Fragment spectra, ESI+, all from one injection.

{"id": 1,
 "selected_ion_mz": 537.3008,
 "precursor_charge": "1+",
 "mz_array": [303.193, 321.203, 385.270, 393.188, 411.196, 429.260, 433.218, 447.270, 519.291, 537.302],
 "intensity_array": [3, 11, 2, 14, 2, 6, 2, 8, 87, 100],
 "annotation": ["", "C17H30NaO4+", "", "C19H30NaO7+ (loss of C8H16O2)", "", "C24H38NaO5+ (loss of C3H8O4)", "", "C24H40NaO6+ (loss of C3H6O3)", "C27H44NaO8+ (loss of H2O)", "precursor"]}
Likely formula C27H46O9 ([M+Na]+, ion C27H46NaO9+). RT 16.0 min.

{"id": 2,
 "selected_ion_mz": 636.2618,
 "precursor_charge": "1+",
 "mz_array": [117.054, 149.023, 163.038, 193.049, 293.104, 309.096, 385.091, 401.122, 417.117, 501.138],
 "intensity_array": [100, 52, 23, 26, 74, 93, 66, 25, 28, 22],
 "annotation": ["C5H9O3+", "C8H5O3+", "C9H7O3+", "C10H9O4+", "C18H15NO3+•", "C15H17O7+", "C20H17O8+", "C21H21O8+", "C21H21O9+", ""]}
Ion formula C31H42NO13+; adduct and structure open. RT 16.1 min.

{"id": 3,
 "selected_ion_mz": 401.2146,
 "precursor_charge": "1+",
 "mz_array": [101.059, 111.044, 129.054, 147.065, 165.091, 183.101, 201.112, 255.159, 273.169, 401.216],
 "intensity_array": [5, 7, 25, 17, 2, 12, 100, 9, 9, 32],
 "annotation": ["C5H9O2+", "C6H7O2+", "C6H9O3+", "C6H11O4+", "", "C10H15O3+", "C10H17O4+", "C14H23O4+ (loss of C6H10O4)", "C14H25O5+ (loss of C6H8O3)", "precursor"]}
Ion formula C20H33O8+; adduct and structure open. RT 16.1 min.

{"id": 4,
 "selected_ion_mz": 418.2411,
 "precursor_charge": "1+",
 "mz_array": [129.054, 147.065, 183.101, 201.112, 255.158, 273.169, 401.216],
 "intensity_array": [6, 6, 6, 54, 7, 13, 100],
 "annotation": ["C6H9O3+", "C6H11O4+", "C10H15O3+", "C10H17O4+", "C14H23O4+ (loss of C6H13NO4)", "C14H25O5+ (loss of C6H11NO3)", "C20H33O8+ (loss of NH3)"]}
Ion formula C20H36NO8+; adduct and structure open. Likely class: Carboxylic acids and derivatives. RT 16.1 min.

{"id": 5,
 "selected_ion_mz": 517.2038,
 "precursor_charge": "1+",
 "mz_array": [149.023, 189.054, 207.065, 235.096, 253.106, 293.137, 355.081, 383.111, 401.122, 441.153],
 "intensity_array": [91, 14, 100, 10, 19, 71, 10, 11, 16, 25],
 "annotation": ["C8H5O3+", "C11H9O3+", "C11H11O4+", "C13H15O4+", "C13H17O5+", "C16H21O5+", "C19H15O7+ (loss of C8H18O3)", "C21H19O7+ (loss of C6H14O3)", "C21H21O8+ (loss of C6H12O2)", "C24H25O8+ (loss of C3H8O2)"]}
Ion formula C27H33O10+; adduct and structure open. RT 16.1 min.

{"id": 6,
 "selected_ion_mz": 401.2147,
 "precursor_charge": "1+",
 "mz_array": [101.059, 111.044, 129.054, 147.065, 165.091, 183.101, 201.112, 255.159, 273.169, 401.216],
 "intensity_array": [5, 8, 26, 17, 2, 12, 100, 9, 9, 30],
 "annotation": ["C5H9O2+", "C6H7O2+", "C6H9O3+", "C6H11O4+", "", "C10H15O3+", "C10H17O4+", "C14H23O4+ (loss of C6H10O4)", "C14H25O5+ (loss of C6H8O3)", "precursor"]}
Ion formula C20H33O8+; adduct and structure open. RT 16.1 min.

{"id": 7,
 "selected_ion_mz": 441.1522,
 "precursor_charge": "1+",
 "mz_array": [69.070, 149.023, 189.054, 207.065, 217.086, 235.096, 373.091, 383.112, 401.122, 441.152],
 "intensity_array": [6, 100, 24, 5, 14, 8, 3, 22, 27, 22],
 "annotation": ["C5H9+", "C8H5O3+", "C11H9O3+", "C11H11O4+", "C13H13O3+", "C13H15O4+", "", "C21H19O7+ (loss of C3H6O)", "C21H21O8+ (loss of C3H4)", "precursor"]}
Ion formula C24H25O8+; adduct and structure open. Likely class: Benzene and substituted derivatives. RT 16.2 min.

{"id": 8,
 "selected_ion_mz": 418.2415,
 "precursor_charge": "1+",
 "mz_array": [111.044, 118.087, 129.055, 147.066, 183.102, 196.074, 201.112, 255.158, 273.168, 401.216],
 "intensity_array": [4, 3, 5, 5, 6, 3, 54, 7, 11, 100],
 "annotation": ["C6H7O2+", "", "C6H9O3+", "C6H11O4+", "C10H15O3+", "", "C10H17O4+", "C14H23O4+ (loss of C6H13NO4)", "C14H25O5+ (loss of C6H11NO3)", "C20H33O8+ (loss of NH3)"]}
Ion formula C20H36NO8+; adduct and structure open. Likely class: Carboxylic acids and derivatives. RT 16.2 min.

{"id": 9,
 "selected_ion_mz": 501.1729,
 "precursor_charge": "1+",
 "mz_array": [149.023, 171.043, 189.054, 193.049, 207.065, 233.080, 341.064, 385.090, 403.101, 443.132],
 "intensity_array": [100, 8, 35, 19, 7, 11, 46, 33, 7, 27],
 "annotation": ["C8H5O3+", "C11H7O2+", "C11H9O3+", "C10H9O4+", "C11H11O4+", "C13H13O4+", "C18H13O7+ (loss of C8H16O3)", "C20H17O8+ (loss of C6H12O2)", "C20H19O9+ (loss of C6H10O)", "C23H23O9+ (loss of C3H6O)"]}
Ion formula C26H29O10+; adduct and structure open. RT 16.2 min.

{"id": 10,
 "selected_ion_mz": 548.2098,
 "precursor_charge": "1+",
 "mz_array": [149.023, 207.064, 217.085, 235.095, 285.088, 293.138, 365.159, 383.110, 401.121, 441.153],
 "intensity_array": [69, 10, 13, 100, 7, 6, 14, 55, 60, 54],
 "annotation": ["C8H5O3+", "C11H11O4+", "C13H13O3+", "C13H15O4+", "", "C16H21O5+", "C19H25O7+ (loss of C8H9NO4)", "C21H19O7+ (loss of C6H15NO4)", "C21H21O8+ (loss of C6H13NO3)", "C24H25O8+ (loss of C3H9NO3)"]}
Likely formula C27H30O11 ([M+NH4]+, ion C27H34NO11+). RT 16.2 min.

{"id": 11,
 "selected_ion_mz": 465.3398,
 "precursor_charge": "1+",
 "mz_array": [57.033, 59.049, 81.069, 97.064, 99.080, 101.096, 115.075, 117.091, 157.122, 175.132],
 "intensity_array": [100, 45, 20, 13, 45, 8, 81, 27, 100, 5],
 "annotation": ["C3H5O+", "C3H7O+", "C6H9+", "C6H9O+", "C6H11O+", "C6H13O+", "C6H11O2+", "C6H13O2+", "C9H17O2+", "C9H19O3+"]}
Ion formula C24H49O8+; adduct and structure open. RT 16.2 min.

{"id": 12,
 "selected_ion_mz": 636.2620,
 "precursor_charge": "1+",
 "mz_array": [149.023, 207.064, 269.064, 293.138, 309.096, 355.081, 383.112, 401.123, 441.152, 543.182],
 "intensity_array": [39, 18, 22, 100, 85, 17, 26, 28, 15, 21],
 "annotation": ["C8H5O3+", "C11H11O4+", "C12H13O7+", "C16H21O5+", "C15H17O7+", "C19H15O7+", "C21H19O7+", "C21H21O8+", "C24H25O8+ (loss of C7H17NO5)", ""]}
Likely formula C31H38O13 ([M+NH4]+, ion C31H42NO13+). RT 16.3 min.

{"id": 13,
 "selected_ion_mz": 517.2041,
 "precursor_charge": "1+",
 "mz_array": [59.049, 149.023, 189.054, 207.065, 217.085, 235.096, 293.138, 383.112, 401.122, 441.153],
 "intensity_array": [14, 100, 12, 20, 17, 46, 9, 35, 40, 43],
 "annotation": ["C3H7O+", "C8H5O3+", "C11H9O3+", "C11H11O4+", "C13H13O3+", "C13H15O4+", "C16H21O5+", "C21H19O7+ (loss of C6H14O3)", "C21H21O8+ (loss of C6H12O2)", "C24H25O8+ (loss of C3H8O2)"]}
Ion formula probably C27H33O10+. RT 16.3 min.

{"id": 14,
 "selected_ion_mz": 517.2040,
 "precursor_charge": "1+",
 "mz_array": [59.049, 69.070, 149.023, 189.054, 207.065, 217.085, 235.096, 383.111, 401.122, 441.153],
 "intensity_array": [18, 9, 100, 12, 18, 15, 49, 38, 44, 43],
 "annotation": ["C3H7O+", "C5H9+", "C8H5O3+", "C11H9O3+", "C11H11O4+", "C13H13O3+", "C13H15O4+", "C21H19O7+ (loss of C6H14O3)", "C21H21O8+ (loss of C6H12O2)", "C24H25O8+ (loss of C3H8O2)"]}
Ion formula probably C27H33O10+. RT 16.3 min.

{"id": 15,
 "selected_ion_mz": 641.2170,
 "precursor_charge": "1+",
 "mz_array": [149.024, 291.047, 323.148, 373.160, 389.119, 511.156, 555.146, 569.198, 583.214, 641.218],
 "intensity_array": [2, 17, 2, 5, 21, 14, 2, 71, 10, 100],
 "annotation": ["", "C12H12NaO7+", "", "C19H26NaO6+", "C18H22NaO8+", "C25H28NaO10+ (loss of C6H10O3)", "", "", "", "precursor"]}
Likely formula C31H38O13 ([M+Na]+, ion C31H38NaO13+). RT 16.3 min.

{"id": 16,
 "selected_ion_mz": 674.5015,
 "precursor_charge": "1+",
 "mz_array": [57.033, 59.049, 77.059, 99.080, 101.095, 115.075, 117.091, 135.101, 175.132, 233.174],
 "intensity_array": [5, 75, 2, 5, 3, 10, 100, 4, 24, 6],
 "annotation": ["C3H5O+", "C3H7O+", "", "C6H11O+", "", "C6H11O2+", "C6H13O2+", "C6H15O3+", "C9H19O3+", "C12H25O4+"]}
PPG (11), CC(O)COC(C)COC(C)COC(C)COC(C)COC(C)COC(C)COC(C)COC(C)COC(C)COC(C)CO; C33H68O12, [M+NH4]+. No standard was run. RT 16.4 min.
Ranked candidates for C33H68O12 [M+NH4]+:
0.93 PPG (11), CC(O)COC(C)COC(C)COC(C)COC(C)COC(C)COC(C)COC(C)COC(C)COC(C)COC(C)CO
0.07 none of these

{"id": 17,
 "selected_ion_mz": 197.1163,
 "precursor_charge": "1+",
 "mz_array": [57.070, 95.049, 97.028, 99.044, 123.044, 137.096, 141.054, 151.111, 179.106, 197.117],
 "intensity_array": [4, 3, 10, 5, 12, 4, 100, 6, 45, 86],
 "annotation": ["", "", "C5H5O2+ (loss of C6H12O)", "C5H7O2+ (loss of C6H10O)", "C7H7O2+ (loss of C4H10O)", "", "C7H9O3+ (loss of C4H8)", "C10H15O+ (loss of CH2O2)", "C11H15O2+ (loss of H2O)", "precursor"]}
Ion formula C11H17O3+; adduct and structure open. RT 16.4 min.

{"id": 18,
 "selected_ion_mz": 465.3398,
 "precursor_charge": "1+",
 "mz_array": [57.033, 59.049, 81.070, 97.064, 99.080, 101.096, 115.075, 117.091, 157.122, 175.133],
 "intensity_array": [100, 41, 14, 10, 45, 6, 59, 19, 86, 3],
 "annotation": ["C3H5O+", "C3H7O+", "C6H9+", "C6H9O+", "C6H11O+", "C6H13O+", "C6H11O2+", "C6H13O2+", "C9H17O2+", ""]}
Ion formula C24H49O8+; adduct and structure open. RT 16.4 min.

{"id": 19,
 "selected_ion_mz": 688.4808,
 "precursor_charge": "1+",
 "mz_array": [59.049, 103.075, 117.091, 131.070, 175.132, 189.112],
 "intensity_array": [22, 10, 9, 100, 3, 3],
 "annotation": ["C3H7O+", "C5H11O2+", "C6H13O2+", "C6H11O3+", "", ""]}
Likely formula C33H66O13 ([M+NH4]+, ion C33H70NO13+). RT 16.4 min.
Ranked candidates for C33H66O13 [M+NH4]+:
0.10 CC(O)COC(C)COC(C)COC(C)COC(C)COC(C)COC(C)COC(C)COC(C)COC(C)COC(C)C(=O)O (in silico)
0.08 CC(O)COC(C)COC(C)COC(C)COC(C)COC(C)COC(C)COC(C)COC(C)COC(C)COCCC(=O)O
0.82 none of these

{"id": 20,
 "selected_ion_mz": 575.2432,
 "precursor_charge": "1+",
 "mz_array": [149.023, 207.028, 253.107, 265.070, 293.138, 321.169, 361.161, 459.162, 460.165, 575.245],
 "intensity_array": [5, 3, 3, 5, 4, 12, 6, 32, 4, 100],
 "annotation": ["C8H5O3+", "C10H7O5+", "C13H17O5+", "C13H13O6+", "C16H21O5+", "C18H25O5+", "C18H26NaO6+", "C22H28NaO9+ (loss of C6H12O2)", "", "precursor"]}
Likely formula C28H40O11 ([M+Na]+, ion C28H40NaO11+). RT 16.5 min.

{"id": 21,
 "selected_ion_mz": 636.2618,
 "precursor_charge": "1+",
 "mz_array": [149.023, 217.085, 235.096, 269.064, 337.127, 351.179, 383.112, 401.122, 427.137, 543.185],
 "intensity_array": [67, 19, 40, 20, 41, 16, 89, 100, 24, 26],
 "annotation": ["C8H5O3+", "C13H13O3+", "C13H15O4+", "C12H13O7+", "C17H21O7+", "C19H27O6+", "C21H19O7+", "C21H21O8+", "C23H23O8+", "C28H31O11+ (loss of C3H11NO2)"]}
Likely formula C31H38O13 ([M+NH4]+, ion C31H42NO13+). RT 16.5 min.

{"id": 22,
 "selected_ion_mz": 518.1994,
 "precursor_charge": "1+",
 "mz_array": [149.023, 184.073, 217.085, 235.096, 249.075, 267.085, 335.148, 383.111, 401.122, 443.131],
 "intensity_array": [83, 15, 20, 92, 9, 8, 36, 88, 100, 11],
 "annotation": ["C8H5O3+", "C9H12O4+•", "C13H13O3+", "C13H15O4+", "C13H13O5+", "C13H15O6+", "C18H23O6+ (loss of C8H9NO4)", "C21H19O7+ (loss of C5H13NO3)", "C21H21O8+ (loss of C5H11NO2)", "C23H23O9+ (loss of C3H9NO)"]}
Likely formula C26H28O10 ([M+NH4]+, ion C26H32NO10+). RT 16.5 min.

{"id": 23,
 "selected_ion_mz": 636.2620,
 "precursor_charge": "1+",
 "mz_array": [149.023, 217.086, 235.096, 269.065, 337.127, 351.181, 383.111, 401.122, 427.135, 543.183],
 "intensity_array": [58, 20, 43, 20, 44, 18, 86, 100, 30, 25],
 "annotation": ["C8H5O3+", "C13H13O3+", "C13H15O4+", "C12H13O7+", "C17H21O7+", "C22H25NO3+•", "C21H19O7+", "C21H21O8+", "", "C28H31O11+ (loss of C3H11NO2)"]}
Likely formula C31H38O13 ([M+NH4]+, ion C31H42NO13+). RT 16.5 min.

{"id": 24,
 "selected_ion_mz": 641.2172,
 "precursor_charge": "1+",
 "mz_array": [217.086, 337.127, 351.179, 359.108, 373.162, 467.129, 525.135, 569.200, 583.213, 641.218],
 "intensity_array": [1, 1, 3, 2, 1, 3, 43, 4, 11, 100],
 "annotation": ["", "", "C19H27O6+", "", "", "C23H24NaO9+ (loss of C8H14O4)", "C25H26NaO11+ (loss of C6H12O2)", "C30H33O11+ (loss of CH5NaO2)", "", "precursor"]}
Likely formula C31H38O13 ([M+Na]+, ion C31H38NaO13+). RT 16.5 min.

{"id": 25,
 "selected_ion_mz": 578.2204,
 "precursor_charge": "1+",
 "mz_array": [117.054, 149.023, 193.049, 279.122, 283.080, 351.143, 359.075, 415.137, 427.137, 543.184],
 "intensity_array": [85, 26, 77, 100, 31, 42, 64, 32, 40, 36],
 "annotation": ["C5H9O3+", "C8H5O3+", "C10H9O4+", "C15H19O5+", "C13H15O7+", "C18H23O7+", "C18H15O8+", "C22H23O8+ (loss of C6H13NO4)", "C23H23O8+ (loss of C5H13NO4)", "C28H31O11+ (loss of H2O + NH3)"]}
Likely formula C28H32O12 ([M+NH4]+, ion C28H36NO12+). RT 16.6 min.

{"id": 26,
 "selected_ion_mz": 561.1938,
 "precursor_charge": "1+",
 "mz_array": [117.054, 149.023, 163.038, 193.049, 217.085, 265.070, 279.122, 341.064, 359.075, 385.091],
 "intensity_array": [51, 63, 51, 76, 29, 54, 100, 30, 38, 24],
 "annotation": ["C5H9O3+", "C8H5O3+", "C9H7O3+", "C10H9O4+", "C13H13O3+", "C13H13O6+", "C15H19O5+", "C18H13O7+", "C18H15O8+", "C20H17O8+ (loss of C8H16O4)"]}
Ion formula C28H33O12+; adduct and structure open. Likely class: Carboxylic acids and derivatives. RT 16.6 min.

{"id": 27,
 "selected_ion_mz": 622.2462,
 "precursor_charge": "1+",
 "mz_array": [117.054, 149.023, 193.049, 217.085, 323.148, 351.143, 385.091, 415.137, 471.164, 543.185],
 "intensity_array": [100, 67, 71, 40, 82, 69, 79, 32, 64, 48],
 "annotation": ["C5H9O3+", "C8H5O3+", "C10H9O4+", "C13H13O3+", "C17H23O6+", "C18H23O7+", "C20H17O8+", "C22H23O8+", "C25H27O9+ (loss of C5H13NO4)", "C28H31O11+ (loss of C2H9NO2)"]}
Likely formula C30H36O13 ([M+NH4]+, ion C30H40NO13+). RT 16.6 min.

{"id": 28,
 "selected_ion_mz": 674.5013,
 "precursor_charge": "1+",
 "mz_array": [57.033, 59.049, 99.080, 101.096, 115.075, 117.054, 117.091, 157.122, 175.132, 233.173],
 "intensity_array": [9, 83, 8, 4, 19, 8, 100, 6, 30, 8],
 "annotation": ["C3H5O+", "C3H7O+", "C6H11O+", "C6H13O+", "C6H11O2+", "C5H9O3+", "C6H13O2+", "C9H17O2+", "C9H19O3+", "C12H25O4+"]}
PPG (11), CC(O)COC(C)COC(C)COC(C)COC(C)COC(C)COC(C)COC(C)COC(C)COC(C)COC(C)CO; C33H68O12, [M+NH4]+. No standard was run. RT 16.6 min.
Ranked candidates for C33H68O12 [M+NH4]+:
0.92 PPG (11), CC(O)COC(C)COC(C)COC(C)COC(C)COC(C)COC(C)COC(C)COC(C)COC(C)COC(C)CO
0.08 none of these

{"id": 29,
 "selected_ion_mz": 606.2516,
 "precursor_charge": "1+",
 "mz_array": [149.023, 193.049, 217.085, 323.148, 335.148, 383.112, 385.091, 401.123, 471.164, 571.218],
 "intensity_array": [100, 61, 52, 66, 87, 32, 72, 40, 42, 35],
 "annotation": ["C8H5O3+", "C10H9O4+", "C13H13O3+", "C17H23O6+", "C18H23O6+", "C21H19O7+", "C20H17O8+", "C21H21O8+", "C25H27O9+ (loss of C5H13NO3)", "C30H35O11+ (loss of H2O + NH3)"]}
Likely formula C30H36O12 ([M+NH4]+, ion C30H40NO12+). RT 16.6 min.

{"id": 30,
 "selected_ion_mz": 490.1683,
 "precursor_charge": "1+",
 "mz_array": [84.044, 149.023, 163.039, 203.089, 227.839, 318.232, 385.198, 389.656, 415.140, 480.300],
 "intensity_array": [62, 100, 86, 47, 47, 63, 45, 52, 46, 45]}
Not annotated. RT 16.8 min.

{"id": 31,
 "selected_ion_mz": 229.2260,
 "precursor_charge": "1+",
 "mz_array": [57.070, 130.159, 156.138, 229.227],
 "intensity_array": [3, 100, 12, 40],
 "annotation": ["", "C8H20N+ (loss of C5H9NO)", "C9H18NO+ (loss of C4H11N)", "precursor"]}
Likely formula C13H28N2O ([M+H]+, ion C13H29N2O+). RT 16.8 min.
Ranked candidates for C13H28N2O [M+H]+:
0.28 1,1,3-tributylurea, CCCCNC(=O)N(CCCC)CCCC
0.72 none of these

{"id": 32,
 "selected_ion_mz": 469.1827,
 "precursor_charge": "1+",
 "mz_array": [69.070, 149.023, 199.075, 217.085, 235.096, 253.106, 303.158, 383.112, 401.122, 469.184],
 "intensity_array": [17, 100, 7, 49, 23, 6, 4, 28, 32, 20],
 "annotation": ["C5H9+", "C8H5O3+", "C13H11O2+", "C13H13O3+", "C13H15O4+", "C13H17O5+", "", "C21H19O7+ (loss of C5H10O)", "C21H21O8+ (loss of C5H8)", "precursor"]}
Ion formula probably C26H29O8+. RT 16.8 min.

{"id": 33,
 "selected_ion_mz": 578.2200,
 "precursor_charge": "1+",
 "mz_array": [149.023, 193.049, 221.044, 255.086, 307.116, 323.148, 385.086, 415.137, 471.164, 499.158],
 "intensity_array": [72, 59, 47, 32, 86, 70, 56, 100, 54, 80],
 "annotation": ["C8H5O3+", "C10H9O4+", "C11H9O5+", "C12H15O6+", "C16H19O6+", "C17H23O6+", "", "C22H23O8+ (loss of C6H13NO4)", "C25H27O9+ (loss of C3H9NO3)", "C26H27O10+ (loss of C2H9NO2)"]}
Likely formula C28H32O12 ([M+NH4]+, ion C28H36NO12+). RT 16.9 min.

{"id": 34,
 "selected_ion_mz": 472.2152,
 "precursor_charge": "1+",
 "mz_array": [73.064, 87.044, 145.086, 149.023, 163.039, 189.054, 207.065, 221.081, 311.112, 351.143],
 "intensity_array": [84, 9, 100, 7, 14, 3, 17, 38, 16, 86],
 "annotation": ["C4H9O+", "C4H7O2+", "C7H13O3+", "C8H5O3+", "C9H7O3+", "", "C11H11O4+", "C12H13O4+", "C15H19O7+ (loss of C7H15NO3)", "C18H23O7+ (loss of C4H11NO3)"]}
Likely formula C22H30O10 ([M+NH4]+, ion C22H34NO10+). RT 16.9 min.

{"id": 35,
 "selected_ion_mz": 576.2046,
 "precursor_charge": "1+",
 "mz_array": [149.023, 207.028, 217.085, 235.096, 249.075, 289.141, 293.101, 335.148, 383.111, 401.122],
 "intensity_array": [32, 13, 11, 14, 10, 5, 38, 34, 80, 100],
 "annotation": ["C8H5O3+", "C10H7O5+", "C13H13O3+", "C13H15O4+", "C13H13O5+", "C17H21O4+", "C15H17O6+", "C18H23O6+", "C21H19O7+ (loss of C7H15NO5)", "C21H21O8+ (loss of C7H13NO4)"]}
Ion formula C28H34NO12+; adduct and structure open. RT 16.9 min.

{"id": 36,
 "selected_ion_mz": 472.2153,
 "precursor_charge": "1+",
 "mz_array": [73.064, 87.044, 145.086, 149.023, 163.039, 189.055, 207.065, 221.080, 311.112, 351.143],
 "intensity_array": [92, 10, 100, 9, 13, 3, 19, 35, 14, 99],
 "annotation": ["C4H9O+", "C4H7O2+", "C7H13O3+", "C8H5O3+", "C9H7O3+", "", "C11H11O4+", "C12H13O4+", "C15H19O7+ (loss of C7H15NO3)", "C18H23O7+ (loss of C4H11NO3)"]}
Likely formula C22H30O10 ([M+NH4]+, ion C22H34NO10+). RT 16.9 min.

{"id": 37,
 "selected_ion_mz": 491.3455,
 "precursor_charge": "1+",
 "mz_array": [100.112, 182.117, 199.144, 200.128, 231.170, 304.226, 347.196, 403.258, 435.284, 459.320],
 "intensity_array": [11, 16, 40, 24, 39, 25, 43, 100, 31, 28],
 "annotation": ["C6H14N+", "C10H16NO2+", "C10H19N2O2+", "C10H18NO3+", "C11H23N2O3+", "C19H30NO2+ (loss of C9H17NO3)", "C19H27N2O4+ (loss of C9H20O)", "C23H35N2O4+ (loss of C5H12O)", "C24H39N2O5+ (loss of C4H8)", "C27H43N2O4+ (loss of CH4O)"]}
Likely formula C28H46N2O5 ([M+H]+, ion C28H47N2O5+). RT 17.0 min.
Ranked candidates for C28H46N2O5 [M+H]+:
0.13 COC(=O)CCC(=O)NCCCCCCNC(=O)CCc1cc(C(C)(C)C)c(O)c(C(C)(C)C)c1 (in silico)
0.87 none of these

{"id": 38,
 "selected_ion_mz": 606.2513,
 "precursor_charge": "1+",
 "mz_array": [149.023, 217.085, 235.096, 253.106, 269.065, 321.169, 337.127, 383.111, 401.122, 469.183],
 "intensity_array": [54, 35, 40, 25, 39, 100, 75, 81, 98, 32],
 "annotation": ["C8H5O3+", "C13H13O3+", "C13H15O4+", "C13H17O5+", "C12H13O7+", "C18H25O5+", "C17H21O7+", "C21H19O7+", "C21H21O8+", "C26H29O8+ (loss of C4H11NO4)"]}
Likely formula C30H36O12 ([M+NH4]+, ion C30H40NO12+). RT 17.0 min.

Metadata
Source given for the study: environmental samples
Acquired on: LTQ Orbitrap Elite
Sample: material: bulk seawater dissolved organic matter; extract: solid phase extraction, PPL 200 mg
Title: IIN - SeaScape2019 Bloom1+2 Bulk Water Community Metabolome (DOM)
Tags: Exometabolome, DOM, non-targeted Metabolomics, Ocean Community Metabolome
